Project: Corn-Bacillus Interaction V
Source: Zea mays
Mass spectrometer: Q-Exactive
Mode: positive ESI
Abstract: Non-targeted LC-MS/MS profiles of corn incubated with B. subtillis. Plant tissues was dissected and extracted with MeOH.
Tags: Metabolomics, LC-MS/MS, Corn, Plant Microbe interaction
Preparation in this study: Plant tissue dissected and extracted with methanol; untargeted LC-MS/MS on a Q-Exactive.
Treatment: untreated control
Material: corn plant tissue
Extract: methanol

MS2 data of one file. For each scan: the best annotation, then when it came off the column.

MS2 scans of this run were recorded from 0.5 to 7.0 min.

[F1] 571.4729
79.054 [3149] "C6H7+", 81.070 [9062] "C6H9+", 83.086 [3662] "C6H11+", 85.101 [3208] "C6H13+",
91.054 [1727] "C7H7+", 93.070 [4704] "C7H9+", 95.086 [9999] "C7H11+", 97.101 [2136] "C7H13+",
107.086 [2605] "C8H11+", 109.101 [4953] "C8H13+", 121.101 [3042] "C9H13+", 123.117 [2232] "C9H15+",
135.117 [1948] "C10H15+", 239.237 [1553] "C16H31O+"
Call: Tentative composition C37H63O4+. Retention 328 s.

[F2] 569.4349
81.070 [695] "C6H9+", 95.086 [961] "C7H11+", 105.070 [765] "C8H9+", 107.086 [730] "C8H11+",
109.101 [9999] "C8H13+", 110.105 [1091], 119.086 [1373] "C9H11+", 121.101 [967] "C9H13+",
127.112 [1104] "C8H15O+", 133.101 [697] "C10H13+", 145.101 [757] "C11H13+", 147.117 [670] "C11H15+",
157.101 [660] "C12H13+", 221.157 [691]
Call: C40H57O2+; most likely C40H56O2 as [M+H]+. No structure assigned. Class: Prenol lipids. Estimated probability 0.93. Retention 394 s.
Structure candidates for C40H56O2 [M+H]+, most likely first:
Zeaxanthin, CC(C=CC=C(C)C=CC1=C(C)CC(O)CC1(C)C)=CC=CC=C(C)C=CC=C(C)C=CC1=C(C)CC(O)CC1(C)C, p=0.30
CC(C=CC=C(C)C=CC1=C(C)CCCC1(C)C)=CC=CC=C(C)C=CC=C(C)C1=CC2C(C)(C)CC(O)CC2(C)O1, p=0.05
Cryptocapsin, CC(C=CC=C(C)C=CC(=O)C1(C)CC(O)CC1(C)C)=CC=CC=C(C)C=CC=C(C)C=CC1=C(C)CCCC1(C)C, p=0.04
not listed, p=0.61

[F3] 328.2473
81.070 [6733] "C6H9+", 93.070 [4899] "C7H9+", 95.086 [4440] "C7H11+", 97.101 [2922] "C7H13+",
98.984 [3442], 105.070 [3083] "C8H9+", 107.086 [3654] "C8H11+", 109.101 [3838] "C8H13+",
119.086 [2995] "C9H11+", 121.101 [3093] "C9H13+", 133.101 [4506] "C10H13+ loss of C8H21NO4", 147.117 [3769] "C11H15+ loss of C7H19NO4",
275.200 [9999] "C18H27O2+ loss of 2 H2O + NH3", 293.210 [5571] "C18H29O3+ loss of H2O + NH3"
Call: C18H34NO4+; most likely C18H30O4 as [M+NH4]+. No structure assigned. Estimated probability 0.97. Retention 292 s.

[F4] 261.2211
79.054 [1280] "C6H7+ loss of C12H22O", 81.070 [2218] "C6H9+ loss of C12H20O", 93.070 [2856] "C7H9+ loss of C11H20O", 95.086 [1774] "C7H11+ loss of C11H18O",
107.085 [2450] "C8H11+ loss of C10H18O", 121.101 [3340] "C9H13+ loss of C9H16O", 133.101 [1201] "C10H13+ loss of C8H16O", 135.117 [2898] "C10H15+ loss of C8H14O",
149.133 [2522] "C11H17+ loss of C7H12O", 161.133 [1140] "C12H17+ loss of C6H12O", 163.148 [2396] "C12H19+ loss of C6H10O", 173.133 [1354] "C13H17+ loss of C5H12O",
243.211 [3488] "C18H27+ loss of H2O", 261.221 [9999] "precursor"
Call: The ion is C18H29O+. Class: Fatty Acyls. Estimated probability 1.00. Retention 304 s.

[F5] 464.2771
79.054 [1173] "C6H7+", 81.070 [2815] "C6H9+", 93.070 [1610] "C7H9+", 95.086 [3015] "C7H11+",
107.085 [1208] "C8H11+", 109.101 [1410] "C8H13+", 113.000 [3964] "CH6O4P+", 121.101 [1510] "C9H13+",
140.068 [1014], 155.010 [1066] "C3H8O5P+", 169.026 [4650] "C4H10O5P+", 311.257 [1531] "C19H35O3+ loss of C3H8NO4P",
335.258 [9999] "C21H35O3+ loss of CH8NO4P", 336.261 [2790]
Call: C22H43NO7P+; most likely C22H39O7P as [M+NH4]+. No structure assigned. Class: Glycerophospholipids. Estimated probability 0.96. Retention 305 s.
Structure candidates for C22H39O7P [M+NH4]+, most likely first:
CCC=CCC=CCC=CCCCCCCCC(=O)OCC(O)COP(=O)(O)OC (in silico), p=0.16
CCC=CCC=CCC=CCCCCCCCC(=O)OC(CO)COP(=O)(O)OC (in silico), p=0.03
not listed, p=0.81

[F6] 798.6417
81.070 [530] "C6H9+", 89.060 [533], 102.067 [732], 117.091 [1016] "C6H13O2+",
124.081 [538], 146.094 [642], 190.120 [626], 250.253 [664] "C17H32N+",
262.253 [9999] "C18H32N+", 263.256 [1971], 280.263 [887] "C18H34NO+", 600.571 [1744] "C40H74NO2+ loss of C6H14O7",
601.576 [1021] "C37H77O5+ loss of C9H11NO4", 618.580 [707] "C40H76NO3+ loss of C6H12O6"
Call: C46H88NO9+; most likely C46H87NO9 as [M+H]+. No structure assigned. Class: Sphingolipids. Estimated probability 0.93. Retention 398 s.

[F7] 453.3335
187.037 [9999] "C9H8NaO3+", 188.040 [1150], 453.334 [2407] "precursor"
Call: The ion is C28H46NaO3+. Another ion of the same compound would help confirm this. Estimated probability 0.91. Retention 399 s.

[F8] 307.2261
79.054 [3393] "C6H7+", 81.070 [6977] "C6H9+", 93.070 [4216] "C7H9+", 95.086 [4765] "C7H11+",
105.070 [5092] "C8H9+", 107.086 [6410] "C8H11+", 109.101 [3425] "C8H13+ loss of C11H18O3", 111.044 [7865] "C6H7O2+ loss of C13H24O",
119.086 [4711] "C9H11+ loss of C10H20O3", 121.101 [3222] "C9H13+ loss of C10H18O3", 133.101 [4826] "C10H13+ loss of C9H18O3", 147.117 [3894] "C11H15+ loss of C8H16O3",
275.200 [9711] "C18H27O2+ loss of CH4O", 307.226 [9999] "precursor"
Call: The ion is C19H31O3+. Estimated probability 1.00. Retention 309 s.

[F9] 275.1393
136.076 [1448] "C8H10NO+ loss of C7H9NO2", 140.071 [7572] "C7H10NO2+ loss of C8H9NO", 188.073 [961], 202.087 [1421] "C12H12NO2+ loss of C3H7NO",
202.126 [770], 210.954 [859], 212.110 [790], 229.134 [1885] "C14H17N2O+ loss of CH2O2",
230.117 [2771] "C14H16NO2+ loss of CH3NO", 235.173 [627], 257.132 [767], 258.112 [9999] "C15H16NO3+ loss of NH3",
259.116 [1715], 275.139 [1902] "precursor"
Call: The ion is C15H19N2O3+. Estimated probability 0.98. Retention 219 s.

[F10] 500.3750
97.065 [992] "C6H9O+", 122.060 [864] "C7H8NO+", 124.076 [2156] "C7H10NO+", 136.076 [5175] "C8H10NO+",
140.071 [1771] "C7H10NO2+", 204.138 [1247] "C13H18NO+", 222.149 [9999] "C13H20NO2+", 223.153 [1749],
345.163 [973], 401.224 [2927], 402.235 [585], 457.288 [1133],
482.363 [2754] "C31H48NO3+ loss of H2O", 483.366 [1279]
Call: The ion is C31H50NO4+. Estimated probability 0.92. Retention 349 s.

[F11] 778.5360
81.070 [361], 86.097 [3335] "C5H12N+", 93.070 [294], 95.086 [460] "C7H11+",
109.101 [217], 125.000 [523], 146.982 [6010] "C2H5NaO4P+", 184.073 [9999],
573.488 [489], 595.470 [2307], 596.473 [1147], 719.463 [1346] "C39H69NaO8P+ loss of C3H9N",
720.466 [659], 778.536 [1217] "precursor"
Call: The ion is C42H78NNaO8P+. Class: Glycerophospholipids. Estimated probability 0.97. Retention 333 s.

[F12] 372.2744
81.070 [1814] "C6H9+", 93.070 [2348] "C7H9+", 95.086 [3549] "C7H11+", 109.101 [4702] "C8H13+",
116.107 [3069], 119.086 [3706] "C9H11+", 133.101 [6425] "C10H13+", 137.096 [9999] "C9H13O+",
151.112 [2707] "C10H15O+", 161.096 [2477] "C11H13O+", 169.122 [2854] "C10H17O2+", 179.107 [4480] "C11H15O2+ loss of C9H23NO3",
201.148 [3191] "C11H21O3+ loss of C9H17NO2", 300.289 [2309] "C18H38NO2+ loss of C2O3"
Call: The ion is C20H38NO5+. Estimated probability 1.00. Retention 320 s.

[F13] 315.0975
81.071 [527] "C6H9+", 95.050 [1112] "C6H7O+", 150.055 [9999] "C8H8NO2+ loss of C8H7NO3", 151.060 [1582],
166.050 [2276] "C8H8NO3+ loss of C8H7NO2", 194.045 [2673] "C9H8NO4+ loss of C7H7NO", 202.109 [462], 217.065 [1360],
232.932 [1374], 250.942 [560], 282.067 [1027], 297.086 [9838] "C16H13N2O4+ loss of H2O",
298.095 [2119] "C16H14N2O4+•", 315.098 [4968] "precursor"
Call: Formula only (level 4): C16H14N2O5, [M+H]+. Retention 261 s.

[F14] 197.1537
81.070 [5043] "C6H9+ loss of C6H12O2", 83.086 [1999] "C6H11+ loss of C6H10O2", 93.070 [1505] "C7H9+ loss of C5H12O2", 95.086 [8119] "C7H11+ loss of C5H10O2",
97.065 [1876] "C6H9O+ loss of C6H12O", 105.070 [1924] "C8H9+ loss of C4H12O2", 119.086 [3527] "C9H11+ loss of C3H10O2", 133.101 [2822] "C10H13+ loss of C2H8O2",
135.117 [2445] "C10H15+ loss of C2H6O2", 137.132 [3003] "C10H17+ loss of C2H4O2", 140.071 [3303], 161.133 [9999] "C12H17+ loss of 2 H2O",
162.136 [1766], 179.143 [5815] "C12H19O+ loss of H2O"
Call: The ion is C12H21O2+. Estimated probability 1.00. Retention 227 s.

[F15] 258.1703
93.070 [446] "C7H9+ loss of C6H15NO4", 95.086 [640] "C7H11+ loss of C6H13NO4", 107.086 [450] "C8H11+ loss of C5H13NO4", 119.086 [298],
121.101 [351], 135.117 [1944] "C10H15+ loss of C3H9NO4", 145.101 [887] "C11H13+ loss of C2H11NO4", 163.112 [3364] "C11H15O+ loss of C2H9NO3",
164.115 [532], 181.123 [906] "C11H17O2+ loss of C2H7NO2", 209.121 [382], 227.128 [9999] "C12H19O4+ loss of CH5N",
228.131 [1792], 241.144 [729] "C13H21O4+ loss of NH3"
Call: C13H24NO4+; most likely C13H20O4 as [M+NH4]+. No structure assigned. Estimated probability 0.99. Retention 255 s.

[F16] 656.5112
89.060 [984], 111.045 [1154] "C6H7O2+", 137.060 [8193] "C8H9O2+", 161.098 [977],
231.176 [1913], 249.188 [1205], 277.180 [9999] "C17H25O3+", 278.187 [1241] "C17H26O3+•",
283.110 [1216], 295.194 [2888] "C20H25NO+•", 313.273 [4477] "C19H37O3+", 379.154 [1891],
589.447 [8280] "C36H61O6+ loss of CH9NO2", 590.462 [2849] "C32H64NO8+ loss of C5H6"
Call: The ion is C37H70NO8+. Estimated probability 0.99. Retention 379 s.

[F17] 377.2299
81.071 [103] "C6H9+", 95.086 [57] "C7H11+", 97.102 [128], 109.103 [98],
295.155 [156], 345.205 [285] "C19H30NaO4+ loss of CH4O", 346.210 [101], 377.230 [9999] "precursor"
Call: C20H34NaO5+; most likely C20H34O5 as [M+Na]+. No structure assigned. Estimated probability 0.92. Retention 317 s.
Structure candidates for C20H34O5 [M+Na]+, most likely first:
CC=CCCCCCCCCCC1(OC)C=CC(CC(=O)OC)OO1, p=0.12
not listed, p=0.88

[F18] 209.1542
79.054 [1000] "C6H7+ loss of C7H14O2", 81.070 [9999] "C6H9+ loss of C7H12O2", 82.074 [873], 84.960 [3117],
93.070 [1579] "C7H9+ loss of C6H12O2", 95.086 [8881] "C7H11+ loss of C6H10O2", 96.089 [814], 107.086 [1501] "C8H11+ loss of C5H10O2",
109.101 [1534] "C8H13+ loss of C5H8O2", 131.086 [891] "C10H11+ loss of C3H10O2", 143.997 [845], 149.133 [1697] "C11H17+ loss of C2H4O2",
173.133 [1578] "C13H17+ loss of 2 H2O", 209.157 [1262]
Call: The ion is C13H21O2+. Estimated probability 1.00. Retention 242 s.

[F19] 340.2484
81.070 [2929] "C6H9+", 83.049 [1395] "C5H7O+", 91.054 [1667] "C7H7+", 93.070 [2060] "C7H9+",
105.070 [1603] "C8H9+", 107.086 [2859] "C8H11+", 109.101 [3842] "C8H13+", 123.117 [1533] "C9H15+",
133.101 [9999] "C10H13+", 134.104 [1247], 151.112 [9462] "C10H15O+ loss of C9H19NO3", 183.138 [2279] "C11H19O2+ loss of C8H15NO2",
273.184 [1196] "C18H25O2+ loss of CH9NO2", 305.210 [1305] "C19H29O3+ loss of H2O + NH3"
Call: C19H34NO4+; most likely C19H30O4 as [M+NH4]+. No structure assigned. Estimated probability 0.98. Retention 322 s.

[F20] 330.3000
75.064 [3481], 81.070 [1549] "C6H9+", 83.086 [1321] "C6H11+", 86.060 [1158] "C4H8NO+",
95.086 [2019] "C7H11+", 109.101 [1272] "C8H13+", 137.060 [1192], 267.159 [1835],
282.279 [4087] "C18H36NO+ loss of CH4O2", 294.279 [2081] "C19H36NO+ loss of 2 H2O", 300.289 [1553] "C18H38NO2+ loss of CH2O", 312.289 [2315] "C19H38NO2+ loss of H2O",
313.176 [1889], 330.300 [9999] "precursor"
Call: The ion is C19H40NO3+. Estimated probability 0.99. Retention 306 s.

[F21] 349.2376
81.070 [2337] "C6H9+", 93.070 [1981] "C7H9+", 95.086 [1566] "C7H11+", 105.070 [2358] "C8H9+",
107.086 [1824] "C8H11+", 131.086 [1522] "C10H11+", 133.101 [2420] "C10H13+", 145.101 [1494] "C11H13+",
147.117 [2178] "C11H15+", 159.117 [1421] "C12H15+ loss of C9H18O4", 257.190 [1639] "C18H25O+ loss of C3H8O3", 275.200 [9999] "C18H27O2+ loss of C3H6O2",
276.203 [2284], 349.237 [3203] "precursor"
Call: The ion is C21H33O4+. Estimated probability 1.00. Retention 277 s.
Structure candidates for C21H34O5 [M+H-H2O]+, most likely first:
CCC=CCC1C(=O)C=CC1CCCCCCCC(=O)OCC(O)CO, p=0.38
not listed, p=0.62

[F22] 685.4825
79.054 [2334] "C6H7+", 81.070 [5366] "C6H9+", 83.086 [2326] "C6H11+", 93.070 [3769] "C7H9+",
95.086 [5781] "C7H11+", 107.086 [2416] "C8H11+", 109.101 [5248] "C8H13+", 121.101 [2680] "C9H13+",
169.026 [2400] "C4H10O5P+", 229.143 [3393] "C12H21O4+", 261.221 [2715] "C18H29O+", 335.258 [2851] "C21H35O3+",
573.488 [9999] "C37H65O4+ loss of CH5O4P", 574.492 [5180]
Call: C38H70O8P+; most likely C38H69O8P as [M+H]+. No structure assigned. Class: Glycerophospholipids. Estimated probability 0.97. Retention 326 s.
Structure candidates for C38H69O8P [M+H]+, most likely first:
CCC=CCC=CCC=CCCCCCCCC(=O)OC(COC(=O)CCCCCCCCCCCCCCC)COP(=O)(O)OC, p=0.30
CCC=CCC=CCC=CCCCCCCCC(=O)OCC(COP(=O)(O)OC)OC(=O)CCCCCCCCCCCCCCC (in silico), p=0.05
not listed, p=0.65

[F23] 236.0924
162.055 [4997] "C9H8NO2+ loss of C3H6O2", 163.059 [526], 172.977 [278], 176.071 [397],
177.054 [382], 178.049 [523] "C9H8NO3+ loss of C3H6O", 179.107 [244], 196.060 [696] "C9H10NO4+ loss of C3H4",
204.066 [9999] "C11H10NO3+ loss of CH4O", 205.069 [1454], 218.082 [735] "C12H12NO3+ loss of H2O", 236.092 [3637] "precursor"
Call: C12H14NO4+; most likely C12H13NO4 as [M+H]+. No structure assigned. Estimated probability 0.94. Retention 221 s.
Structure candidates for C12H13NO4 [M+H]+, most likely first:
ISO-1, COC(=O)CC1CC(c2ccc(O)cc2)=NO1, p=0.19
methyl 2-(6-methoxy-2-oxo-1,3-dihydroindol-3-yl)acetate, COC(=O)CC1C(=O)Nc2cc(OC)ccc21, p=0.03
not listed, p=0.78

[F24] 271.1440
108.081 [877] "C7H10N+ loss of C9H9NO2", 197.083 [791] "C13H11NO+•", 198.128 [676] "C14H16N+ loss of C2H3NO2", 211.099 [1490] "C14H13NO+•",
213.105 [697], 226.123 [6064] "C15H16NO+ loss of CH3NO", 227.126 [1201], 228.126 [3518] "C14H16N2O+•",
229.129 [686], 243.149 [3361] "C15H19N2O+ loss of CO", 253.138 [651], 254.248 [2196],
256.120 [2240] "C15H16N2O2+•", 271.144 [9999] "precursor"
Call: C16H19N2O2+; most likely C16H18N2O2 as [M+H]+. No structure assigned. Estimated probability 0.91. Retention 272 s.

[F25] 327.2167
81.070 [2912] "C6H9+", 83.086 [1667] "C6H11+", 93.070 [1894] "C7H9+", 95.049 [1992] "C6H7O+",
95.086 [1736] "C7H11+", 97.101 [3706] "C7H13+", 123.081 [9999] "C8H11O+", 123.117 [1797] "C9H15+",
125.096 [4965] "C8H13O+", 189.113 [3632] "C9H17O4+ loss of C9H14O", 259.128 [2066], 273.185 [4917] "C18H25O2+ loss of 3 H2O",
291.195 [5869] "C18H27O3+ loss of 2 H2O", 309.206 [1842] "C18H29O4+ loss of H2O"
Call: C18H31O5+; most likely C18H30O5 as [M+H]+. No structure assigned. Estimated probability 0.74. Retention 228 s.

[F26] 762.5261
79.054 [951] "C6H7+", 81.070 [2883] "C6H9+", 83.086 [1169] "C6H11+", 85.102 [1063] "C6H13+",
93.070 [1853] "C7H9+", 95.086 [3025] "C7H11+", 101.071 [4863], 107.086 [1060] "C8H11+",
109.101 [1997] "C8H13+", 121.101 [1138] "C9H13+", 135.117 [825] "C10H15+", 573.488 [9999] "C37H65O4+ loss of C3H12NO6P",
574.491 [5190], 575.501 [3076] "C37H67O4+ loss of C3H10NO6P"
Call: phosphatidylglycerol (or its isomer BMP); PG 34:3; C40H73O10P; [M+NH4]+. Retention 361 s.

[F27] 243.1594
81.034 [8944] "C5H5O+ loss of C8H18O3", 81.070 [2315] "C6H9+ loss of C7H14O4", 83.086 [4130] "C6H11+ loss of C7H12O4", 91.054 [1999] "C7H7+ loss of C6H16O4",
95.050 [4160], 105.070 [1952] "C8H9+ loss of C5H14O4", 111.081 [2180] "C7H11O+ loss of C6H12O3", 119.086 [2098] "C9H11+ loss of C4H12O4",
147.117 [2510] "C11H15+ loss of C2H8O4", 157.102 [2292] "C12H13+ loss of CH10O4", 175.112 [3606] "C12H15O+ loss of CH8O3", 193.122 [9999] "C12H17O2+ loss of CH6O2",
211.133 [5170] "C12H19O3+ loss of CH4O", 217.086 [3086]
Call: C13H23O4+; most likely C13H22O4 as [M+H]+. No structure assigned. Estimated probability 0.96. Retention 218 s.

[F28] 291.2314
79.054 [5278] "C6H7+", 81.070 [4419] "C6H9+", 91.054 [1649] "C7H7+", 93.070 [9999] "C7H9+ loss of C12H22O2",
95.086 [3449] "C7H11+ loss of C12H20O2", 107.086 [6601] "C8H11+ loss of C11H20O2", 109.101 [2023] "C8H13+ loss of C11H18O2", 119.086 [1849] "C9H11+ loss of C10H20O2",
121.101 [7284] "C9H13+ loss of C10H18O2", 133.101 [2201] "C10H13+ loss of C9H18O2", 135.117 [8417] "C10H15+ loss of C9H16O2", 147.117 [1564] "C11H15+ loss of C8H16O2",
149.133 [4543] "C11H17+ loss of C8H14O2", 291.231 [5912] "precursor"
Call: The ion is C19H31O2+. Class: Fatty Acyls. Estimated probability 1.00. Retention 325 s.

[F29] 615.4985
81.070 [6406] "C6H9+", 83.086 [2263] "C6H11+", 93.070 [3174] "C7H9+", 95.086 [5903] "C7H11+",
107.086 [3613] "C8H11+", 109.101 [3984] "C8H13+", 119.086 [2707] "C9H11+", 121.101 [3383] "C9H13+",
133.101 [2573] "C10H13+", 135.117 [3042] "C10H15+", 335.258 [2278] "C21H35O3+", 337.274 [3308] "C21H37O3+",
597.487 [2477] "C39H65O4+ loss of H2O", 615.499 [9999] "precursor"
Call: The ion is C39H67O5+. Class: Glycerolipids. Estimated probability 0.99. Retention 386 s.

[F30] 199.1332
95.086 [1306] "C7H11+ loss of C4H8O3", 100.076 [1966], 107.086 [1709] "C8H11+ loss of C3H8O3", 111.044 [9999] "C6H7O2+ loss of C5H12O",
125.060 [2064] "C7H9O2+ loss of C4H10O", 128.951 [3986], 135.117 [2612] "C10H15+ loss of CH2O2 + H2O", 135.945 [1603],
145.102 [1647] "C11H13+ loss of 3 H2O", 146.961 [2658], 158.154 [3098], 158.962 [1465],
163.112 [2402] "C11H15O+ loss of 2 H2O", 181.122 [4172] "C11H17O2+ loss of H2O"
Call: C11H19O3+; most likely C11H18O3 as [M+H]+. No structure assigned. Estimated probability 0.98. Retention 240 s.
